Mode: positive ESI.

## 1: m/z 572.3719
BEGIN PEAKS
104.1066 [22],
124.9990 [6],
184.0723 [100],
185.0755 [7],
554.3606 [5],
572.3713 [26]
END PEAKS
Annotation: Lipid: LPC 22:4 (C30H54NO7P, [M+H]+). Retention time: 439 s.
Peaks:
- m/z 104.1066 C5H14NO+
- m/z 124.9990 C2H6O4P+
- m/z 184.0723 C5H15NO4P+
- m/z 572.3713 C30H55NO7P+ (precursor)

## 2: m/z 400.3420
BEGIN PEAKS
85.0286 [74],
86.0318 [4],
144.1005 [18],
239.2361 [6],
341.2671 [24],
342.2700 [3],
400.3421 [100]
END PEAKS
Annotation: acylcarnitine; CAR 16:0; C23H45NO4; [M+H]+. Branching and the place of the chain on the backbone are not determined. Retention time: 444 s.
Peaks:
- m/z 85.0286 C4H5O2+
- m/z 144.1005 C7H14NO2+
- m/z 239.2361 C16H31O+
- m/z 341.2671 C20H37O4+ (C3H9N lost)
- m/z 400.3421 C23H46NO4+ (precursor)

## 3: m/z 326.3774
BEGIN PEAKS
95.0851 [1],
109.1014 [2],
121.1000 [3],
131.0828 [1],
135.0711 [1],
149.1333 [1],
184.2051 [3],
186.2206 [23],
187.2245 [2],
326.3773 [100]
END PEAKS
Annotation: Didecyl-dimethylammonium, CCCCCCCCCC[N+](C)(C)CCCCCCCCCC or a close isomer (C22H48N, [M]+). Retention time: 477 s.
Peaks:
- m/z 184.2051 C12H26N+
- m/z 186.2206 C12H28N+
- m/z 326.3773 C22H48N+ (precursor)
Structure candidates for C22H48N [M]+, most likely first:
- 92% Didecyl-dimethylammonium, CCCCCCCCCC[N+](C)(C)CCCCCCCCCC
- 8% not listed

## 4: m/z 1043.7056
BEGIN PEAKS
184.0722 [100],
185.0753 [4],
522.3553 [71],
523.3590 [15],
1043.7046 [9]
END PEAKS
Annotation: Composition C52H105N2O14P2+; not identified further. Class: Glycerophospholipids. Retention time: 427 s.
Peaks:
- m/z 184.0722 C5H15NO4P+
- m/z 1043.7046 C52H105N2O14P2+ (precursor)

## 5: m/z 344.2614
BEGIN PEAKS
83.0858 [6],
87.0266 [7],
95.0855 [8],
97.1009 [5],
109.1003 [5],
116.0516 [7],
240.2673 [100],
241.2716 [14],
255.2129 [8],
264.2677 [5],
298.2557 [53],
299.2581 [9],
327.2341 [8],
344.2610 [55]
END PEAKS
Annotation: Ion C19H38NO2S+, likely [M+H]+ of C19H37NO2S; structure open. Retention time: 470 s.
Peaks:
- m/z 83.0858 C6H11+
- m/z 87.0266 C4H7S+
- m/z 95.0855 C7H11+
- m/z 97.1009 C7H13+
- m/z 109.1003 C8H13+
- m/z 116.0516 C5H10NS+
- m/z 240.2673 C16H34N+
- m/z 255.2129 C16H31S+ (C3H7NO2 lost)
- m/z 264.2677 C18H34N+ (CH4O2S lost)
- m/z 298.2557 C18H36NS+ (CH2O2 lost)
- m/z 327.2341 C19H35O2S+ (NH3 lost)
- m/z 344.2610 C19H38NO2S+ (precursor)
Structure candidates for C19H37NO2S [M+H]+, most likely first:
- 21% CCCCCCCCCCCCCCCC1NC(C(=O)O)CS1 (in silico)
- 79% not listed

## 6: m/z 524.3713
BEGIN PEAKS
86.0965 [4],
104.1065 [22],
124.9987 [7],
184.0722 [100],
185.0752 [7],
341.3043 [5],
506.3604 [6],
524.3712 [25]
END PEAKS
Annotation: [M+H]+ of LPC 18:0, C26H54NO7P (rule-based lipid annotation). The spectrum gives chain length, not branching or attachment site. Retention time: 459 s.
Peaks:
- m/z 86.0965 C5H12N+
- m/z 104.1065 C5H14NO+
- m/z 124.9987 C2H6O4P+
- m/z 184.0722 C5H15NO4P+
- m/z 341.3043 C21H41O3+
- m/z 524.3712 C26H55NO7P+ (precursor)

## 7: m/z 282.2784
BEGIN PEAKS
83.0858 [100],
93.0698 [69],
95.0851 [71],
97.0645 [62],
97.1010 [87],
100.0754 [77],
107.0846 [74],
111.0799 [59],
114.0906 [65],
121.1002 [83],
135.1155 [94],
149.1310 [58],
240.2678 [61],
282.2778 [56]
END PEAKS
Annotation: Composition C18H36NO+; not identified further. Retention time: 509 s.
Peaks:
- m/z 83.0858 C6H11+
- m/z 93.0698 C7H9+
- m/z 95.0851 C7H11+
- m/z 97.0645 C6H9O+
- m/z 97.1010 C7H13+
- m/z 100.0754 C5H10NO+
- m/z 107.0846 C8H11+
- m/z 111.0799 C7H11O+
- m/z 114.0906 C6H12NO+
- m/z 121.1002 C9H13+
- m/z 135.1155 C10H15+
- m/z 149.1310 C11H17+
- m/z 240.2678 C16H34N+ (C2H2O lost)
- m/z 282.2778 C18H36NO+ (precursor)

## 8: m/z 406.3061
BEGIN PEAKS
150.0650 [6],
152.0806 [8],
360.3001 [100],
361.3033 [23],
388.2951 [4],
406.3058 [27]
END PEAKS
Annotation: Ion C23H40N3O3+, likely [M+H]+ of C23H39N3O3; structure open. Retention time: 460 s.
Peaks:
- m/z 150.0650 C7H8N3O+
- m/z 152.0806 C7H10N3O+
- m/z 360.3001 C22H38N3O+ (CH2O2 lost)
- m/z 388.2951 C23H38N3O2+ (H2O lost)
- m/z 406.3058 C23H40N3O3+ (precursor)

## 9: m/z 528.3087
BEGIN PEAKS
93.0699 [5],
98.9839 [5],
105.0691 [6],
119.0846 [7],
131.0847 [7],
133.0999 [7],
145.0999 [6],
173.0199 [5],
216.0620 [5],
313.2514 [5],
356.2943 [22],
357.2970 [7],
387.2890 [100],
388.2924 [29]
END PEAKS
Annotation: Fragments are those of a lysophosphatidylethanolamine. Mass fits LPE 22:5, C27H46NO7P, as [M+H]+. Double-bond position and branching are not determined. Retention time: 426 s.
Peaks:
- m/z 93.0699 C7H9+
- m/z 98.9839 H4O4P+
- m/z 105.0691 C8H9+
- m/z 119.0846 C9H11+
- m/z 131.0847 C10H11+
- m/z 133.0999 C10H13+
- m/z 145.0999 C11H13+
- m/z 173.0199 C3H10O6P+
- m/z 216.0620 C5H15NO6P+
- m/z 313.2514 C22H33O+
- m/z 356.2943 C24H38NO+
- m/z 387.2890 C25H39O3+

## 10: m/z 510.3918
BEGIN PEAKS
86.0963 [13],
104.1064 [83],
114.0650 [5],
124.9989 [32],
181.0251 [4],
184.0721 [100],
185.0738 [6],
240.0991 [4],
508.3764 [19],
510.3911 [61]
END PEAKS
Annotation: C26H56NO6P, seen as [M+H]+: LPC O-18:0. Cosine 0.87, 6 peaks. Retention time: 474 s.
Peaks:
- m/z 86.0963 C5H12N+
- m/z 104.1064 C5H14NO+
- m/z 124.9989 C2H6O4P+
- m/z 184.0721 C5H15NO4P+
- m/z 510.3911 C26H57NO6P+ (precursor)

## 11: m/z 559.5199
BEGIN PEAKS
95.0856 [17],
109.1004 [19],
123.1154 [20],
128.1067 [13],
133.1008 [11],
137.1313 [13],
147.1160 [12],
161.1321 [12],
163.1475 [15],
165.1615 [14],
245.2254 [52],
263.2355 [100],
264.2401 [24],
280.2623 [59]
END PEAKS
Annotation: Composition C36H67N2O2+; not identified further. Retention time: 486 s.
Peaks:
- m/z 95.0856 C7H11+
- m/z 109.1004 C8H13+
- m/z 123.1154 C9H15+
- m/z 128.1067 C7H14NO+
- m/z 133.1008 C10H13+
- m/z 137.1313 C10H17+
- m/z 147.1160 C11H15+
- m/z 161.1321 C12H17+
- m/z 163.1475 C12H19+
- m/z 245.2254 C18H29+
- m/z 263.2355 C18H31O+
- m/z 280.2623 C18H34NO+

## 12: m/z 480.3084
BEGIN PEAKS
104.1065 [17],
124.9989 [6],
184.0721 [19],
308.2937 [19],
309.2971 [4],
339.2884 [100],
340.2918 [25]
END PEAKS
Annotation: Composition C23H47NO7P+; not identified further. Class: Glycerophospholipids. Retention time: 431 s.
Peaks:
- m/z 104.1065 C5H14NO+
- m/z 124.9989 C2H6O4P+
- m/z 184.0721 C5H15NO4P+
- m/z 308.2937 C20H38NO+
- m/z 339.2884 C21H39O3+

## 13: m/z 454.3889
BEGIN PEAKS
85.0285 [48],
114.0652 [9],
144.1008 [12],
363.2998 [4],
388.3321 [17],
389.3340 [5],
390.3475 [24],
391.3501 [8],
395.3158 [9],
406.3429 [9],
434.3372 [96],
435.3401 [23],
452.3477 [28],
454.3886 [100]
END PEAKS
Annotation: Level 3: CAR 20:1 | C27H51NO4 | [M+H]+. The chain is known only by its carbons and double bonds. Retention time: 490 s.
Peaks:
- m/z 85.0285 C4H5O2+
- m/z 144.1008 C7H14NO2+
- m/z 388.3321 C26H44O2+•
- m/z 390.3475 C26H46O2+•
- m/z 454.3886 C27H52NO4+ (precursor)

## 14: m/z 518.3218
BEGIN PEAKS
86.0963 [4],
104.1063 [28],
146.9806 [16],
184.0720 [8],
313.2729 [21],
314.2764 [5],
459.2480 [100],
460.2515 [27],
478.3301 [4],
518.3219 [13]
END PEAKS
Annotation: Level 3: C24H50NO7P | [M+Na]+ | LPC 16:0 or isomer. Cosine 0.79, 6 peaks. Retention time: 422 s.
Peaks:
- m/z 86.0963 C5H12N+
- m/z 104.1063 C5H14NO+
- m/z 146.9806 C2H5NaO4P+
- m/z 313.2729 C19H37O3+
- m/z 459.2480 C21H41NaO7P+ (C3H9N lost)

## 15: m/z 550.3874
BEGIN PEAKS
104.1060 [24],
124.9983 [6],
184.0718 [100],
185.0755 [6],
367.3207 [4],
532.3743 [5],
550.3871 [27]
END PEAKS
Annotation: Fragments are those of a lysophosphatidylcholine. Mass fits LPC 20:1, C28H56NO7P, as [M+H]+. Double-bond position and branching are not determined. Retention time: 469 s.
Peaks:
- m/z 104.1060 C5H14NO+
- m/z 124.9983 C2H6O4P+
- m/z 184.0718 C5H15NO4P+
- m/z 532.3743 C28H55NO6P+ (H2O lost)
- m/z 550.3871 C28H57NO7P+ (precursor)

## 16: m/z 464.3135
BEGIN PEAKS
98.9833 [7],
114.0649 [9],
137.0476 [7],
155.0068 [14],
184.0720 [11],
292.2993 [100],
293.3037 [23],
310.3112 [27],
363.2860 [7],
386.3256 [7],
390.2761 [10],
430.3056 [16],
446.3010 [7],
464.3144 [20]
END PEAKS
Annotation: Ion C23H47NO6P+, likely [M+H]+ of C23H46NO6P; structure open. Retention time: 444 s.
Peaks:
- m/z 98.9833 H4O4P+
- m/z 184.0720 C5H15NO4P+
- m/z 292.2993 C20H38N+
- m/z 363.2860 C23H39O3+
- m/z 390.2761 C20H41NO4P+ (C3H6O2 lost)
- m/z 446.3010 C23H45NO5P+ (H2O lost)
- m/z 464.3144 C23H47NO6P+ (precursor)
Structure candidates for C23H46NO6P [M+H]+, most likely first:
- 14% CCCCCC=CCC=CCCCCCCCCNCCOP(=O)(O)OCC(O)CO (in silico)
- 86% not listed

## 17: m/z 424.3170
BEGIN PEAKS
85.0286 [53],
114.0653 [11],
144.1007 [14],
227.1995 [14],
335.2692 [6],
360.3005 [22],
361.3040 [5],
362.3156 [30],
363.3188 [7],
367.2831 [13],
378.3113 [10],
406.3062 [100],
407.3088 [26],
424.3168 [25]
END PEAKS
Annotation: Ion C23H42N3O4+, likely [M+H]+ of C23H41N3O4; structure open. Retention time: 452 s.
Peaks:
- m/z 85.0286 C4H5O2+
- m/z 114.0653 C4H8N3O+
- m/z 144.1007 C7H14NO2+
- m/z 227.1995 C14H27O2+
- m/z 360.3005 C22H38N3O+ (CH2O2 + H2O lost)
- m/z 362.3156 C22H40N3O+ (CH2O3 lost)
- m/z 367.2831 C22H39O4+ (CH3N3 lost)
- m/z 378.3113 C22H40N3O2+ (CH2O2 lost)
- m/z 406.3062 C23H40N3O3+ (H2O lost)
- m/z 424.3168 C23H42N3O4+ (precursor)

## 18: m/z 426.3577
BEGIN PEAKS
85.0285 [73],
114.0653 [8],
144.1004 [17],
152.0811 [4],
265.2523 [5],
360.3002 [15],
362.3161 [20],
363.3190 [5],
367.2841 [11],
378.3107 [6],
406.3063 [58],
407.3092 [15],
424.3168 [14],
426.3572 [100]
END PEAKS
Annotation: [M+H]+ of CAR 18:1, C25H47NO4 (rule-based lipid annotation). Retention time: 454 s.
Peaks:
- m/z 85.0285 C4H5O2+
- m/z 144.1004 C7H14NO2+
- m/z 265.2523 C18H33O+
- m/z 360.3002 C24H40O2+•
- m/z 362.3161 C24H42O2+•
- m/z 426.3572 C25H48NO4+ (precursor)

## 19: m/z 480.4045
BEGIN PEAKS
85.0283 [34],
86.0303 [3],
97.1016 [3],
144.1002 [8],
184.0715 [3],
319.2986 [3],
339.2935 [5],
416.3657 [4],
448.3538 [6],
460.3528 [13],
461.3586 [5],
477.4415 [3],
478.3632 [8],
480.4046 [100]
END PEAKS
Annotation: Composition C29H54NO4+; not identified further. Retention time: 500 s.
Peaks:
- m/z 85.0283 C4H5O2+
- m/z 97.1016 C7H13+
- m/z 144.1002 C7H14NO2+
- m/z 319.2986 C22H39O+
- m/z 448.3538 C28H48O4+•
- m/z 480.4046 C29H54NO4+ (precursor)

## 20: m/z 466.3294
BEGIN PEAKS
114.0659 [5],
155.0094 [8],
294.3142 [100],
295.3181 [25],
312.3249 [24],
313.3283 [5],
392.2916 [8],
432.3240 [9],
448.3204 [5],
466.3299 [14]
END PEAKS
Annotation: Ion C23H49NO6P+, likely [M+H]+ of C23H48NO6P; structure open. Retention time: 469 s.
Peaks:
- m/z 155.0094 C3H8O5P+
- m/z 294.3142 C20H40N+
- m/z 312.3249 C20H42NO+
- m/z 392.2916 C20H43NO4P+ (C3H6O2 lost)
- m/z 466.3299 C23H49NO6P+ (precursor)
Structure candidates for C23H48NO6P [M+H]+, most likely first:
- 9% CCCCCCCCC=CCCCCCCCCNCCOP(=O)(O)OCC(O)CO (in silico)
- 91% not listed

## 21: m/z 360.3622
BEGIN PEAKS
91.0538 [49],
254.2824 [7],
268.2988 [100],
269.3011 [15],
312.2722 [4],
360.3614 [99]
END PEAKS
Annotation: Cetalkonium, CCCCCCCCCCCCCCCC[N+](C)(C)Cc1ccccc1 or a close isomer (C25H46N, [M]+). Retention time: 495 s.
Peaks:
- m/z 91.0538 C7H7+
- m/z 254.2824 C17H36N+
- m/z 268.2988 C18H38N+ (C7H8 lost)
- m/z 360.3614 C25H46N+ (precursor)
Structure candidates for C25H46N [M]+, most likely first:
- 96% Cetalkonium, CCCCCCCCCCCCCCCC[N+](C)(C)Cc1ccccc1
- 4% not listed

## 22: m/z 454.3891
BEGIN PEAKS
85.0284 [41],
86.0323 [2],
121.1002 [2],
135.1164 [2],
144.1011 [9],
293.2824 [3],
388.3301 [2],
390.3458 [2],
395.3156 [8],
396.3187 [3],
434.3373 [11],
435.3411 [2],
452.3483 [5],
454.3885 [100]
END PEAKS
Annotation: acylcarnitine; CAR 20:1; C27H51NO4; [M+H]+. The chain is known only by its carbons and double bonds. Retention time: 488 s.
Peaks:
- m/z 85.0284 C4H5O2+
- m/z 121.1002 C9H13+
- m/z 135.1164 C10H15+
- m/z 144.1011 C7H14NO2+
- m/z 293.2824 C20H37O+
- m/z 454.3885 C27H52NO4+ (precursor)

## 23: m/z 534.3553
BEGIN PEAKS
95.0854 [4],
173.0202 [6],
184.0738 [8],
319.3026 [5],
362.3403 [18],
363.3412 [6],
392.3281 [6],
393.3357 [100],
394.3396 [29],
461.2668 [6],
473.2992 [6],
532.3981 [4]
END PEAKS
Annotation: Composition C27H53NO7P+; not identified further. Class: Glycerophospholipids. Retention time: 476 s.
Peaks:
- m/z 95.0854 C7H11+
- m/z 173.0202 C3H10O6P+
- m/z 184.0738 C12H10NO+
- m/z 362.3403 C24H44NO+
- m/z 392.3281 C21H47NO3P+
- m/z 393.3357 C25H45O3+
- m/z 473.2992 C25H46O6P+ (C2H7NO lost)

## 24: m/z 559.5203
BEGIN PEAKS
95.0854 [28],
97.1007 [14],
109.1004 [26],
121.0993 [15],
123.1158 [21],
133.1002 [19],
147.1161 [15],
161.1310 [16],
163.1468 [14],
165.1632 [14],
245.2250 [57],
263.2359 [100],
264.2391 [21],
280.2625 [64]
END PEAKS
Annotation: Composition C36H67N2O2+; not identified further. Retention time: 481 s.
Peaks:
- m/z 95.0854 C7H11+
- m/z 97.1007 C7H13+
- m/z 109.1004 C8H13+
- m/z 123.1158 C9H15+
- m/z 133.1002 C10H13+
- m/z 147.1161 C11H15+
- m/z 161.1310 C12H17+
- m/z 163.1468 C12H19+
- m/z 165.1632 C12H21+
- m/z 245.2250 C18H29+
- m/z 263.2359 C18H31O+
- m/z 280.2625 C18H34NO+

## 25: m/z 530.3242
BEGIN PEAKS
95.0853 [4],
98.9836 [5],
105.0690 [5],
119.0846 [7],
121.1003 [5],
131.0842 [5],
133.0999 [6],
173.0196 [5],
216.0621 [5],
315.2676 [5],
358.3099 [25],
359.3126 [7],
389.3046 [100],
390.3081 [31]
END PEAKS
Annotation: LPE 22:4, C27H48NO7P, [M+H]+; lysophosphatidylethanolamine by its class-specific fragments. Double-bond position and branching are not determined. Retention time: 435 s.
Peaks:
- m/z 95.0853 C7H11+
- m/z 98.9836 H4O4P+
- m/z 105.0690 C8H9+
- m/z 119.0846 C9H11+
- m/z 121.1003 C9H13+
- m/z 131.0842 C10H11+
- m/z 133.0999 C10H13+
- m/z 173.0196 C3H10O6P+
- m/z 216.0621 C5H15NO6P+
- m/z 315.2676 C22H35O+
- m/z 358.3099 C24H40NO+
- m/z 389.3046 C25H41O3+

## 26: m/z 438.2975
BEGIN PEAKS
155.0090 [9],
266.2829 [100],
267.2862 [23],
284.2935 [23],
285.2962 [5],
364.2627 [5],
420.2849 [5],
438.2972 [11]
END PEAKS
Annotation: Level 3: C21H44NO6P | [M+H]+ | LPE O-16:1 or isomer. The chain is known only by its carbons and double bonds. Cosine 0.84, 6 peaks. Retention time: 432 s.
Peaks:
- m/z 155.0090 C3H8O5P+
- m/z 266.2829 C18H36N+
- m/z 284.2935 C18H38NO+
- m/z 420.2849 C21H43NO5P+ (H2O lost)
- m/z 438.2972 C21H45NO6P+ (precursor)

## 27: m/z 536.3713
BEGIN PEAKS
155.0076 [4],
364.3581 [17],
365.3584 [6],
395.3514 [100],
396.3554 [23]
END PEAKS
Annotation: Lipid: LPE 22:1 (C27H54NO7P, [M+H]+). Retention time: 501 s.
Peaks:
- m/z 395.3514 C25H47O3+

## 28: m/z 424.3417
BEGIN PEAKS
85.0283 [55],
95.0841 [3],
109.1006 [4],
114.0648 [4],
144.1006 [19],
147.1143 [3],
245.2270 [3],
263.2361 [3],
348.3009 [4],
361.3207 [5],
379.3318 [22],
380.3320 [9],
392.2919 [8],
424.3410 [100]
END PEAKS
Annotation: [M+H]+ of CAR 18:2, C25H45NO4 (rule-based lipid annotation). Double-bond position and branching are not determined. Retention time: 433 s.
Peaks:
- m/z 85.0283 C4H5O2+
- m/z 95.0841 C7H11+
- m/z 109.1006 C8H13+
- m/z 144.1006 C7H14NO2+
- m/z 263.2361 C18H31O+
- m/z 392.2919 C24H40O4+•
- m/z 424.3410 C25H46NO4+ (precursor)

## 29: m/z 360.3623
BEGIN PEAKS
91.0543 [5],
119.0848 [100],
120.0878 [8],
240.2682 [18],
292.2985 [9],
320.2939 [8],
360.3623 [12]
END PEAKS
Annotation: Composition C25H46N+; not identified further. Retention time: 484 s.
Peaks:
- m/z 91.0543 C7H7+
- m/z 119.0848 C9H11+
- m/z 240.2682 C16H34N+
- m/z 292.2985 C20H38N+ (C5H8 lost)
- m/z 360.3623 C25H46N+ (precursor)

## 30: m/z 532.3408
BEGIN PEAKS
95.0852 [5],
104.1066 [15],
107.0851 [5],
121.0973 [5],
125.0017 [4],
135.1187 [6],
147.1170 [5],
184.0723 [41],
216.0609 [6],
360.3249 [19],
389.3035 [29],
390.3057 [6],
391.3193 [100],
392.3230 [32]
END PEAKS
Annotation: Composition C27H51NO7P+; not identified further. Retention time: 454 s.
Peaks:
- m/z 95.0852 C7H11+
- m/z 104.1066 C5H14NO+
- m/z 107.0851 C8H11+
- m/z 184.0723 C5H15NO4P+
- m/z 216.0609 C5H15NO6P+
- m/z 360.3249 C24H42NO+
- m/z 389.3035 C25H41O3+
- m/z 391.3193 C25H43O3+

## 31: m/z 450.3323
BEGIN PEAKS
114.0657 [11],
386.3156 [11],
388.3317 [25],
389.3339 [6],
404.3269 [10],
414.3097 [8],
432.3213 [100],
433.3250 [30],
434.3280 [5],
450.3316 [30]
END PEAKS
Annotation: Ion C25H44N3O4+, likely [M+H]+ of C25H43N3O4; structure open. Retention time: 462 s.
Peaks:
- m/z 114.0657 C4H8N3O+
- m/z 386.3156 C24H40N3O+ (CH2O2 + H2O lost)
- m/z 388.3317 C24H42N3O+ (CH2O3 lost)
- m/z 404.3269 C24H42N3O2+ (CH2O2 lost)
- m/z 414.3097 C25H40N3O2+ (2 H2O lost)
- m/z 432.3213 C25H42N3O3+ (H2O lost)
- m/z 450.3316 C25H44N3O4+ (precursor)

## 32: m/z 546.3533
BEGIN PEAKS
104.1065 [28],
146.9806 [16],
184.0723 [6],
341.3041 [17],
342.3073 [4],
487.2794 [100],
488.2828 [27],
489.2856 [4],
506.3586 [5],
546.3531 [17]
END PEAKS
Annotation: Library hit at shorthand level: LPC 18:0 | C26H54NO7P | [M+Na]+. The spectrum gives chain length, not branching or attachment site. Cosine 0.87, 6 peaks. Retention time: 460 s.
Peaks:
- m/z 104.1065 C5H14NO+
- m/z 146.9806 C2H5NaO4P+
- m/z 341.3041 C21H41O3+

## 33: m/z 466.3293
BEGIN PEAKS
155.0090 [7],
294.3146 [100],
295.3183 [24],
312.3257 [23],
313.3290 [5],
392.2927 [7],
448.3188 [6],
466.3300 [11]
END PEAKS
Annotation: Ion C23H49NO6P+, likely [M+H]+ of C23H48NO6P; structure open. Retention time: 471 s.
Peaks:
- m/z 155.0090 C3H8O5P+
- m/z 294.3146 C20H40N+
- m/z 312.3257 C20H42NO+
- m/z 466.3300 C23H49NO6P+ (precursor)
Structure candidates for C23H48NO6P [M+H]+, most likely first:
- 9% CCCCCCCCC=CCCCCCCCCNCCOP(=O)(O)OCC(O)CO (in silico)
- 91% not listed

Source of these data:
Source given for the study: food metagenome
Mass spectrometer: maXis
Material: food
Extract: ethanol-water
Method: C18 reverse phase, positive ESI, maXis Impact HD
Data set: GFOP - Food - Plate1-26;28
